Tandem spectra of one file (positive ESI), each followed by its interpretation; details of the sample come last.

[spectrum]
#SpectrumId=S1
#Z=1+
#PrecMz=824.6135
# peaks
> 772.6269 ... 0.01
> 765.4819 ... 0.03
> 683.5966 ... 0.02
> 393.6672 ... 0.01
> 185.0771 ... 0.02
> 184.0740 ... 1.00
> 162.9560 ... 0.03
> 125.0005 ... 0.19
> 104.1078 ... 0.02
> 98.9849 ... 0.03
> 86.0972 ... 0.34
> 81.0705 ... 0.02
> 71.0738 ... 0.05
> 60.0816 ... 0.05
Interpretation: Composition C47H87NO8P+; not identified further. RT 253 s.
Fragment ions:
- 60.0816 C3H10N+
- 86.0972 C5H12N+
- 125.0005 C2H6O4P+
- 184.0740 C5H15NO4P+

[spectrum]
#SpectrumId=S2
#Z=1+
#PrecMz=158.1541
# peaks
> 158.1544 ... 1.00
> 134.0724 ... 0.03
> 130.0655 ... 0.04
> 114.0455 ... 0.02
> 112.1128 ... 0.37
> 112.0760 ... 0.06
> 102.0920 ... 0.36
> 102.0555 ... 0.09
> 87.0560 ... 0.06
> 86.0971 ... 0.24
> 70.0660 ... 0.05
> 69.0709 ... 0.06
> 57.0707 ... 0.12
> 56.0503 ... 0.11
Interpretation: Likely formula C9H19NO ([M+H]+, ion C9H20NO+). RT 256 s.
Fragment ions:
- 56.0503 C3H6N+
- 57.0707 C4H9+
- 69.0709 C5H9+
- 70.0660 C4H8N+
- 86.0971 C5H12N+
- 102.0920 C5H12NO+
- 112.1128 C7H14N+
- 158.1544 precursor

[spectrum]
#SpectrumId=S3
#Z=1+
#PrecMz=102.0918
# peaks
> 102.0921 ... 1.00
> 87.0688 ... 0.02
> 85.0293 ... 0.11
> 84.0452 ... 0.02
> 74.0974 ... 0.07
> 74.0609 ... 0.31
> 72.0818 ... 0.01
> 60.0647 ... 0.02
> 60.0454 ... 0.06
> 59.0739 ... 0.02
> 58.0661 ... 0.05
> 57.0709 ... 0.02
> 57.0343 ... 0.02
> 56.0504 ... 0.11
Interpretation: Composition C5H12NO+; not identified further. Likely class: Carboxylic acids and derivatives. RT 253 s.
Fragment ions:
- 56.0504 C3H6N+
- 57.0343 C3H5O+
- 57.0709 C4H9+
- 58.0661 C3H8N+
- 60.0454 C2H6NO+
- 72.0818 C4H10N+
- 74.0609 C3H8NO+
- 74.0974 C4H12N+
- 102.0921 precursor

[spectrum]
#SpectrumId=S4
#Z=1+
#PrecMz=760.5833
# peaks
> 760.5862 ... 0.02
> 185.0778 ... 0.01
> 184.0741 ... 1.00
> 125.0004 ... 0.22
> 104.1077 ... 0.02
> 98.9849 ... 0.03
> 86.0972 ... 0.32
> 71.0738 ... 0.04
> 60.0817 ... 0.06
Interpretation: [M+H]+ of PC 34:1, C42H82NO8P (rule-based lipid annotation). RT 247 s.
Fragment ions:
- 60.0817 C3H10N+
- 86.0972 C5H12N+
- 125.0004 C2H6O4P+
- 184.0741 C5H15NO4P+
- 760.5862 precursor

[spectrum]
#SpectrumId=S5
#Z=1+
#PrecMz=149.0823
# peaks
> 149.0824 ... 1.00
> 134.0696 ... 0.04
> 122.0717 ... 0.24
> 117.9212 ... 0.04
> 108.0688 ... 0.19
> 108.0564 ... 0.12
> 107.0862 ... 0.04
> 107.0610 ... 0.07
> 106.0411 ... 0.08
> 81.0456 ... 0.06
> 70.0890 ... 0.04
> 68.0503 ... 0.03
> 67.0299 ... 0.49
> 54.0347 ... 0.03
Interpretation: Composition C7H9N4+; not identified further. RT 261 s.
Fragment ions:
- 54.0347 C3H4N+
- 67.0299 C3H3N2+
- 68.0503 C4H6N+
- 81.0456 C4H5N2+
- 106.0411 C5H4N3+
- 107.0610 C6H7N2+
- 108.0564 C5H6N3+
- 108.0688 C6H8N2+•
- 122.0717 C6H8N3+
- 149.0824 precursor

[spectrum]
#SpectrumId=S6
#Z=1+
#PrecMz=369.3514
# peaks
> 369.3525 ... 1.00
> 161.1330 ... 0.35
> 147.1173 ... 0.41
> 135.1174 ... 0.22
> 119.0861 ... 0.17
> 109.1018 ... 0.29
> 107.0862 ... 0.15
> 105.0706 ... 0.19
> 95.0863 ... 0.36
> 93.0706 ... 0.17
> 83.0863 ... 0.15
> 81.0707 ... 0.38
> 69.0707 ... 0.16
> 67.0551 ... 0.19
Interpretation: Composition C27H45+; not identified further. Likely class: Steroids and steroid derivatives. RT 251 s.
Fragment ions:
- 67.0551 C5H7+
- 69.0707 C5H9+
- 81.0707 C6H9+
- 83.0863 C6H11+
- 93.0706 C7H9+
- 95.0863 C7H11+
- 105.0706 C8H9+
- 107.0862 C8H11+
- 109.1018 C8H13+
- 119.0861 C9H11+
- 135.1174 C10H15+
- 147.1173 C11H15+
- 161.1330 C12H17+
- 369.3525 precursor

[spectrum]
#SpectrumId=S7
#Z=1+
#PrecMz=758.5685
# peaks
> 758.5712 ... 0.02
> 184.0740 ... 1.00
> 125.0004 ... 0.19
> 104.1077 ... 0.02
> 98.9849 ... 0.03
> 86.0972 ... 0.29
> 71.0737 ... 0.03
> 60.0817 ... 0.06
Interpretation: [M+H]+ of PC 34:2, C42H80NO8P (rule-based lipid annotation). RT 259 s.
Fragment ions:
- 60.0817 C3H10N+
- 86.0972 C5H12N+
- 125.0004 C2H6O4P+
- 184.0740 C5H15NO4P+
- 758.5712 precursor

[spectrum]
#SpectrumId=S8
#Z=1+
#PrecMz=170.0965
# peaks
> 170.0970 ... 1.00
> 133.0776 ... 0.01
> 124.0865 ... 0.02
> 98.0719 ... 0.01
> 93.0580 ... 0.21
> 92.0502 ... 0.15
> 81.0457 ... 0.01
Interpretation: Composition C12H12N+; not identified further. RT 252 s.
Fragment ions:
- 92.0502 C6H6N+
- 93.0580 C6H7N+•
- 170.0970 precursor

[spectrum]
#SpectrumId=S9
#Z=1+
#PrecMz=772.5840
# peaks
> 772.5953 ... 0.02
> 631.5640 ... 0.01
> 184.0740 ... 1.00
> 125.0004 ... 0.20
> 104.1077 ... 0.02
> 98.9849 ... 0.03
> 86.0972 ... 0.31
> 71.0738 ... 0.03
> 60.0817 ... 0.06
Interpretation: Composition C43H83NO8P+; not identified further. RT 248 s.
Fragment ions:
- 60.0817 C3H10N+
- 86.0972 C5H12N+
- 125.0004 C2H6O4P+
- 184.0740 C5H15NO4P+
- 772.5953 precursor

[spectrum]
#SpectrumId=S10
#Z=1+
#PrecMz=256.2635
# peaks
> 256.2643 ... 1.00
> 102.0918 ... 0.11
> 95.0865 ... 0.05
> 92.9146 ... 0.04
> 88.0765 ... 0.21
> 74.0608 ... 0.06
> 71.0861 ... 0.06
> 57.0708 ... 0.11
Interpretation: Level 3: C16H33NO | [M+H]+ | Palmitamide or isomer | CCCCCCCCCCCCCCCC(N)=O Chain, branch and double-bond positions are not determined. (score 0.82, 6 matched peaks). RT 253 s.
Fragment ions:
- 57.0708 C4H9+
- 71.0861 C5H11+
- 74.0608 C3H8NO+
- 88.0765 C4H10NO+
- 95.0865 C7H11+
- 102.0918 C5H12NO+
- 256.2643 precursor

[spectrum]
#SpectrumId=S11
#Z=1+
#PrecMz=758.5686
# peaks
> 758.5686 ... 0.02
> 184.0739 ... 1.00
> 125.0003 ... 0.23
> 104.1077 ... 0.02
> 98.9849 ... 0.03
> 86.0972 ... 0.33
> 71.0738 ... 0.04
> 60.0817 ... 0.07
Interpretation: phosphatidylcholine; PC 34:2; C42H80NO8P; [M+H]+. RT 248 s.
Fragment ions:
- 60.0817 C3H10N+
- 86.0972 C5H12N+
- 125.0003 C2H6O4P+
- 184.0739 C5H15NO4P+
- 758.5686 precursor

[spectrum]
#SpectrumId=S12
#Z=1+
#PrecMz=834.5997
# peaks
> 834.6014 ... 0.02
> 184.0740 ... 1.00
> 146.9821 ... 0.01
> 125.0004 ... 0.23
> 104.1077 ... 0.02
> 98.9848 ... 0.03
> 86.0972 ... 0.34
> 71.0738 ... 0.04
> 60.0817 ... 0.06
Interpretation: Level 3: PC 40:6 | C48H84NO8P | [M+H]+. RT 256 s.
Fragment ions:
- 60.0817 C3H10N+
- 86.0972 C5H12N+
- 125.0004 C2H6O4P+
- 184.0740 C5H15NO4P+
- 834.6014 precursor

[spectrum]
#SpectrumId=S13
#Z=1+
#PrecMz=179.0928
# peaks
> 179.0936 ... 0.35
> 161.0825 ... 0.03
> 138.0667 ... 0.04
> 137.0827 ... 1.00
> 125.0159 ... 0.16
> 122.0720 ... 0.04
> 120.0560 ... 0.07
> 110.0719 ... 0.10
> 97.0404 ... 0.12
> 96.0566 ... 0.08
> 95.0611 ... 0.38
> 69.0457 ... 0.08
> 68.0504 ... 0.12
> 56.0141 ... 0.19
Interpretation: Composition C8H11N4O+; not identified further. Likely class: Azoles. RT 251 s.
Fragment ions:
- 56.0141 C2H2NO+
- 68.0504 C4H6N+
- 69.0457 C3H5N2+
- 95.0611 C5H7N2+
- 96.0566 C4H6N3+
- 97.0404 C4H5N2O+
- 110.0719 C5H8N3+
- 120.0560 C6H6N3+
- 137.0827 C6H9N4+
- 138.0667 C6H8N3O+
- 179.0936 precursor

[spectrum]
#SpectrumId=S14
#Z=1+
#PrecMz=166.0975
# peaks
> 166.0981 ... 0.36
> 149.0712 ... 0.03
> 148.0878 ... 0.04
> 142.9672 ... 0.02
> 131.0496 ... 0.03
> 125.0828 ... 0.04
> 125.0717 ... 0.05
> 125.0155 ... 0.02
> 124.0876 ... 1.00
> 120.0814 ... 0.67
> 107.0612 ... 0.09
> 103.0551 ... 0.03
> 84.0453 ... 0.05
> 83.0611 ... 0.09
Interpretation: Likely formula C8H11N3O ([M+H]+, ion C8H12N3O+). RT 251 s.
Possible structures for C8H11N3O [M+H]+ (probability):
- N-(4,6-dimethylpyrimidin-2-yl)acetamide, CC(=O)Nc1nc(C)cc(C)n1 10%
- none of these 90%
Fragment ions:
- 83.0611 C4H7N2+
- 84.0453 C4H6NO+
- 107.0612 C6H7N2+
- 124.0876 C6H10N3+
- 125.0717 C6H9N2O+
- 148.0878 C8H10N3+
- 166.0981 precursor

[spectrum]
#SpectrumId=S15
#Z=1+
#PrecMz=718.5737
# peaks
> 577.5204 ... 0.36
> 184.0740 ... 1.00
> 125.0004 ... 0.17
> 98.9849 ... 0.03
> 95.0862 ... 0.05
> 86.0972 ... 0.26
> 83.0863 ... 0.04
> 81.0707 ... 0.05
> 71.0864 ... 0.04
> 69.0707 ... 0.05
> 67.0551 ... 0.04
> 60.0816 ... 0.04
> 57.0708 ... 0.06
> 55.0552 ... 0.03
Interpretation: ether phosphatidylcholine; PC O-32:1; C40H80NO7P; [M+H]+. RT 257 s.
Fragment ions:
- 57.0708 C4H9+
- 67.0551 C5H7+
- 69.0707 C5H9+
- 81.0707 C6H9+
- 86.0972 C5H12N+
- 95.0862 C7H11+
- 125.0004 C2H6O4P+
- 184.0740 C5H15NO4P+
- 577.5204 C37H69O4+

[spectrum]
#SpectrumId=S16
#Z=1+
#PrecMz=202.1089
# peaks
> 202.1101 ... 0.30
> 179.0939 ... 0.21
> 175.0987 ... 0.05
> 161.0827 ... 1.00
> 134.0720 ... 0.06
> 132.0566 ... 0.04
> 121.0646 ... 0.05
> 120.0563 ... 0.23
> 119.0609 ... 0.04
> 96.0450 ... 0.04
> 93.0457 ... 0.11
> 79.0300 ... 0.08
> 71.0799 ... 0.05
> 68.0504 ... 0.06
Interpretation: Composition C10H12N5+; not identified further. RT 258 s.
Fragment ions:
- 68.0504 C4H6N+
- 79.0300 C4H3N2+
- 93.0457 C5H5N2+
- 120.0563 C6H6N3+
- 134.0720 C7H8N3+
- 161.0827 C8H9N4+
- 175.0987 C9H11N4+
- 202.1101 precursor

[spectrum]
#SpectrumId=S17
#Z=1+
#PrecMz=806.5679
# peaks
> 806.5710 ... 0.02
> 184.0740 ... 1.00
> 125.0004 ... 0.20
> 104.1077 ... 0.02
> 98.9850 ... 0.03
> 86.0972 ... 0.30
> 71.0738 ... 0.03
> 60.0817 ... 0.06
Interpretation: phosphatidylcholine; PC 38:6; C46H80NO8P; [M+H]+. Sum composition; the individual chains are not resolved. RT 249 s.
Fragment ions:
- 60.0817 C3H10N+
- 86.0972 C5H12N+
- 125.0004 C2H6O4P+
- 184.0740 C5H15NO4P+
- 806.5710 precursor

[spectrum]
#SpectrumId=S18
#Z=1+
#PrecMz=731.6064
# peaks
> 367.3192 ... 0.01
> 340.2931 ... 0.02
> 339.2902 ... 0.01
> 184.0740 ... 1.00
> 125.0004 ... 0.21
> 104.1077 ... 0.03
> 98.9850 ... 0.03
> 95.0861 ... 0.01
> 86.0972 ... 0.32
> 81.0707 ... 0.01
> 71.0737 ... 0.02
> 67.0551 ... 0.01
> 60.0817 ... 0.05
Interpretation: [M+H]+ of SM 36:1;O2, C41H83N2O6P (rule-based lipid annotation). Sum composition; the individual chains are not resolved. RT 258 s.
Fragment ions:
- 60.0817 C3H10N+
- 86.0972 C5H12N+
- 125.0004 C2H6O4P+
- 184.0740 C5H15NO4P+

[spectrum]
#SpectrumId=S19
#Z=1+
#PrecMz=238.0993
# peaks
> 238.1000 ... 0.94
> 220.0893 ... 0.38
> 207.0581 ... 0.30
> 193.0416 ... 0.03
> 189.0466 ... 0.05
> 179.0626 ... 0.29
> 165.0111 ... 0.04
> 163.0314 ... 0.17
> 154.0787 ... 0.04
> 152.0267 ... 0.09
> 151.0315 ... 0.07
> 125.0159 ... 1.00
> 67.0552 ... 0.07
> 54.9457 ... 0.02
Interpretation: C13H16ClNO, seen as [M+H]+. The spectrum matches Ketamine, CNC1(c2ccccc2Cl)CCCCC1=O (MSI level 2). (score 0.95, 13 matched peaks). RT 253 s.
Fragment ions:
- 67.0552 C5H7+
- 125.0159 C7H6Cl+ chlorobenzyl
- 151.0315 C9H8Cl+
- 152.0267 C8H7ClN+
- 163.0314 C10H8Cl+
- 165.0111 C9H6ClO+
- 179.0626 C11H12Cl+
- 207.0581 C12H12ClO+
- 220.0893 C13H15ClN+
- 238.1000 precursor

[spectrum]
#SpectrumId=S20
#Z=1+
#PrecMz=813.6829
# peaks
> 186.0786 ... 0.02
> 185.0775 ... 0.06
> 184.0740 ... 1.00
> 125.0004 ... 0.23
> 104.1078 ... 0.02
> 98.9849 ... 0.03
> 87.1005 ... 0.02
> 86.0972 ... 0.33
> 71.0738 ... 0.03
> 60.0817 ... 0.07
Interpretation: Lipid: SM 42:2;O2 (C47H93N2O6P, [M+H]+). RT 253 s.
Fragment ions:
- 60.0817 C3H10N+
- 86.0972 C5H12N+
- 125.0004 C2H6O4P+
- 184.0740 C5H15NO4P+

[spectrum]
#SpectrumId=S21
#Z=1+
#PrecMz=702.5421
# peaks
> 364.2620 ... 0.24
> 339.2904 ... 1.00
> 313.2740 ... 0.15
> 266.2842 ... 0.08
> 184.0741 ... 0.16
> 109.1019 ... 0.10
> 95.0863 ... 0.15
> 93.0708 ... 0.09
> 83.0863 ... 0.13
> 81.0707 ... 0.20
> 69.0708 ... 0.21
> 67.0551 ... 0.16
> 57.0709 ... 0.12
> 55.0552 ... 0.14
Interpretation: Composition C39H77NO7P+; not identified further. RT 252 s.
Fragment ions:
- 55.0552 C4H7+
- 57.0709 C4H9+
- 67.0551 C5H7+
- 69.0708 C5H9+
- 81.0707 C6H9+
- 83.0863 C6H11+
- 93.0708 C7H9+
- 95.0863 C7H11+
- 109.1019 C8H13+
- 184.0741 C5H15NO4P+
- 339.2904 C21H39O3+
- 364.2620 C18H39NO4P+

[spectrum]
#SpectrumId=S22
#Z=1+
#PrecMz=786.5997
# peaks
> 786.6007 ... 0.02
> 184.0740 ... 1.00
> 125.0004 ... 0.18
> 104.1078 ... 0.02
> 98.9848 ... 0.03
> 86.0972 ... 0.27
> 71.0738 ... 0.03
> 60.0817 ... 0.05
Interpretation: Lipid: PC 36:2 (C44H84NO8P, [M+H]+). Sum composition; the individual chains are not resolved. RT 249 s.
Fragment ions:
- 60.0817 C3H10N+
- 86.0972 C5H12N+
- 125.0004 C2H6O4P+
- 184.0740 C5H15NO4P+
- 786.6007 precursor

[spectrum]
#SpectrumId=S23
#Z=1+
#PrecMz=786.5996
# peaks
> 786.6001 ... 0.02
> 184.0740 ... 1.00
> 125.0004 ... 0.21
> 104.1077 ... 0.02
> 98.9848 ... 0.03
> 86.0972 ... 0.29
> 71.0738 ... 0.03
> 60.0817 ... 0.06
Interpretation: Lipid: PC 36:2 (C44H84NO8P, [M+H]+). Sum composition; the individual chains are not resolved. RT 260 s.
Fragment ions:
- 60.0817 C3H10N+
- 86.0972 C5H12N+
- 125.0004 C2H6O4P+
- 184.0740 C5H15NO4P+
- 786.6001 precursor

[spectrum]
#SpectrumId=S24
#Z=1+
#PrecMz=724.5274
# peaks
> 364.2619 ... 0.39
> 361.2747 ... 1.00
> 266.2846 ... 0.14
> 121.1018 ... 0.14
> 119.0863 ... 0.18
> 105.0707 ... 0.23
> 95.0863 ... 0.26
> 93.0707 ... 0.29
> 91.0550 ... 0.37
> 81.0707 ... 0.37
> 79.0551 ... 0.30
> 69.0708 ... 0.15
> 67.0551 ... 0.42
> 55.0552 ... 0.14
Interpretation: Composition C41H75NO7P+; not identified further. Likely class: Glycerophospholipids. RT 255 s.
Fragment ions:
- 55.0552 C4H7+
- 67.0551 C5H7+
- 69.0708 C5H9+
- 79.0551 C6H7+
- 81.0707 C6H9+
- 91.0550 C7H7+
- 93.0707 C7H9+
- 95.0863 C7H11+
- 105.0707 C8H9+
- 119.0863 C9H11+
- 121.1018 C9H13+
- 361.2747 C23H37O3+
- 364.2619 C18H39NO4P+

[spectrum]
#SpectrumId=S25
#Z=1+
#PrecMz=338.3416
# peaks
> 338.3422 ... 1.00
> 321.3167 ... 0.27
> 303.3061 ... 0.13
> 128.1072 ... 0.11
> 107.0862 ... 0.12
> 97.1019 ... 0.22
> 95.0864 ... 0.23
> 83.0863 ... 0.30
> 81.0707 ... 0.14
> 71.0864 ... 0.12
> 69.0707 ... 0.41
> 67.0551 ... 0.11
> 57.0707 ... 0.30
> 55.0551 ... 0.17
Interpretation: Tentative: FA 22:1 amide (C22H43NO, [M+H]+). RT 257 s.
Fragment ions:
- 55.0551 C4H7+
- 57.0707 C4H9+
- 69.0707 C5H9+
- 71.0864 C5H11+
- 81.0707 C6H9+
- 83.0863 C6H11+
- 95.0864 C7H11+
- 97.1019 C7H13+
- 107.0862 C8H11+
- 303.3061 C22H39+
- 321.3167 C22H41O+
- 338.3422 precursor

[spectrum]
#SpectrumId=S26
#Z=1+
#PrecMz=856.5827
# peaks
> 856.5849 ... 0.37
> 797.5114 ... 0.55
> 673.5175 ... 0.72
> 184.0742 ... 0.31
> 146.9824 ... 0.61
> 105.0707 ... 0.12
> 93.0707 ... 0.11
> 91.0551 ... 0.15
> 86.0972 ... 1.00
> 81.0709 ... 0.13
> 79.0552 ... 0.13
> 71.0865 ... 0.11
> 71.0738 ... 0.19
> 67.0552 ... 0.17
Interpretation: Likely formula C48H84NO8P ([M+Na]+, ion C48H84NNaO8P+). RT 253 s.
Fragment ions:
- 67.0552 C5H7+
- 71.0865 C5H11+
- 79.0552 C6H7+
- 81.0709 C6H9+
- 86.0972 C5H12N+
- 91.0551 C7H7+
- 93.0707 C7H9+
- 105.0707 C8H9+
- 146.9824 C2H5NaO4P+
- 797.5114 C45H75NaO8P+
- 856.5849 precursor

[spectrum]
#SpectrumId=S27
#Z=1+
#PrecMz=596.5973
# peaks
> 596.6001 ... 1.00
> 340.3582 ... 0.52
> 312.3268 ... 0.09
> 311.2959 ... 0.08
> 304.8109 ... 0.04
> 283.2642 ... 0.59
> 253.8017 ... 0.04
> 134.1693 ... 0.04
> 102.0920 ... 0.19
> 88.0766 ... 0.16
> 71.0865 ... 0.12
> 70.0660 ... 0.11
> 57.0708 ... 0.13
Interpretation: Composition C38H78NO3+; not identified further. RT 253 s.
Fragment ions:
- 57.0708 C4H9+
- 71.0865 C5H11+
- 283.2642 C18H35O2+
- 311.2959 C20H39O2+
- 312.3268 C20H42NO+
- 340.3582 C22H46NO+
- 596.6001 precursor

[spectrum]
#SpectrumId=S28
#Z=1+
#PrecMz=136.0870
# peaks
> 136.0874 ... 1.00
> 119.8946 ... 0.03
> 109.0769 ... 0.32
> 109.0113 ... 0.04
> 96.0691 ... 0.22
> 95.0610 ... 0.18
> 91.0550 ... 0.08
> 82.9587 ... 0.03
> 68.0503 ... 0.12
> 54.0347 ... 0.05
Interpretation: Composition C7H10N3+; not identified further. RT 249 s.
Fragment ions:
- 54.0347 C3H4N+
- 68.0503 C4H6N+
- 95.0610 C5H7N2+
- 109.0769 C6H9N2+
- 136.0874 precursor

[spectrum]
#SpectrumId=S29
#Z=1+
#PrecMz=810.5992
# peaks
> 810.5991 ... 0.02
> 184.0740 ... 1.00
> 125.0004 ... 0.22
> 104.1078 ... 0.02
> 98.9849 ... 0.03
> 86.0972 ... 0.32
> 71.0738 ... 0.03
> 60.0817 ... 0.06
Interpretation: Fragments are those of a phosphatidylcholine. Mass fits PC 38:4, C46H84NO8P, as [M+H]+. RT 257 s.
Fragment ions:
- 60.0817 C3H10N+
- 86.0972 C5H12N+
- 125.0004 C2H6O4P+
- 184.0740 C5H15NO4P+
- 810.5991 precursor

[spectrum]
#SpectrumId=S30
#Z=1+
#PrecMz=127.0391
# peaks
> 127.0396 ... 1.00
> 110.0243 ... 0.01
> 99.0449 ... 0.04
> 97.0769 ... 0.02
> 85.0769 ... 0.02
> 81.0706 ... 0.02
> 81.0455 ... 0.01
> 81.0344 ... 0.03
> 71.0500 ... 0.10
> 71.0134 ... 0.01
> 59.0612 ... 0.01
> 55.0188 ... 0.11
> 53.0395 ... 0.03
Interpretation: Composition C6H7O3+; not identified further. RT 254 s.
Fragment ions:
- 53.0395 C4H5+
- 55.0188 C3H3O+
- 71.0134 C3H3O2+
- 71.0500 C4H7O+
- 81.0344 C5H5O+
- 99.0449 C5H7O2+
- 127.0396 precursor

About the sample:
Species: Mus musculus
Acquired on: Q Exactive Plus
Preparation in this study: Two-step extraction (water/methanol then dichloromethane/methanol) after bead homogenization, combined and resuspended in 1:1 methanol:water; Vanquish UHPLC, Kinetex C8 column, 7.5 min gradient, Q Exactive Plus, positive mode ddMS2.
Sample metadata: latitude and longitude as deposited: 35.19 N, 97.44 W; material: plasma; extract: methanol-water then dichloromethane-methanol; treatment: influenza A virus infection; health: influenza; method: C8 reverse phase, positive polarity, ddMS2, Q Exactive Plus
Dataset: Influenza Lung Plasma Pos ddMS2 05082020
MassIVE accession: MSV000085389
